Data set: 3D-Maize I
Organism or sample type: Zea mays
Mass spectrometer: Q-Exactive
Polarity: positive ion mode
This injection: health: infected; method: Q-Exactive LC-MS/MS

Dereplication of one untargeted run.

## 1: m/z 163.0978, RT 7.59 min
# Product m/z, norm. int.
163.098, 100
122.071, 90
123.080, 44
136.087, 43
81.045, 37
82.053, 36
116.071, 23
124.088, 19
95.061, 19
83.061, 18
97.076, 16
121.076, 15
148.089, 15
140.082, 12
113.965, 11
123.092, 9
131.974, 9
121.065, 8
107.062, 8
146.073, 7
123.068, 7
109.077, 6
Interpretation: Ion formula C8H11N4+; adduct and structure open. (p = 1.00).
Fragment ions: 81.045 C4H5N2+ (C4H6N2 lost) | 83.061 C4H7N2+ (C4H4N2 lost) | 95.061 C5H7N2+ (C3H4N2 lost) | 97.076 C5H9N2+ (C3H2N2 lost) | 121.076 C7H9N2+ (CH2N2 lost) | 122.071 C6H8N3+ (C2H3N lost) | 123.080 C6H9N3+• | 123.092 C7H11N2+ (CN2 lost) | 124.088 C6H10N3+ (C2HN lost) | 136.087 C7H10N3+ (HCN lost) | 163.098 precursor

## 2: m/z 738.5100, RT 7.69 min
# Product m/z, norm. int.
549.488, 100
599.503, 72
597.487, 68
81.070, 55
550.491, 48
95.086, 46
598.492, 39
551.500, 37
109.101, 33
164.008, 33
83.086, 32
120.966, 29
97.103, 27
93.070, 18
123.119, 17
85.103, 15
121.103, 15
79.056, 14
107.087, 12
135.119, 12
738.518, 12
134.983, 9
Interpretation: PE 36:5, C41H72NO8P, [M+H]+; phosphatidylethanolamine by its class-specific fragments.
Fragment ions: 81.070 C6H9+ | 83.086 C6H11+ | 93.070 C7H9+ | 95.086 C7H11+ | 109.101 C8H13+ | 549.488 C35H65O4+ | 599.503 C39H67O4+

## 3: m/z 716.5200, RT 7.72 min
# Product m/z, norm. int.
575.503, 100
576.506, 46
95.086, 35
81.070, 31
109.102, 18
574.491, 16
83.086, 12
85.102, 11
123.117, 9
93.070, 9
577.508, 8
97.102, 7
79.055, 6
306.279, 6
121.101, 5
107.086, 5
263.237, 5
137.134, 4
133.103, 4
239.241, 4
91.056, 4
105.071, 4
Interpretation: [M+H]+ of PE 34:2, C39H74NO8P (rule-based lipid annotation). Only the total of carbons and double bonds is known.
Fragment ions: 79.055 C6H7+ | 81.070 C6H9+ | 83.086 C6H11+ | 85.102 C6H13+ | 93.070 C7H9+ | 95.086 C7H11+ | 97.102 C7H13+ | 107.086 C8H11+ | 109.102 C8H13+ | 121.101 C9H13+ | 123.117 C9H15+ | 263.237 C18H31O+ | 306.279 C20H36NO+ | 575.503 C37H67O4+
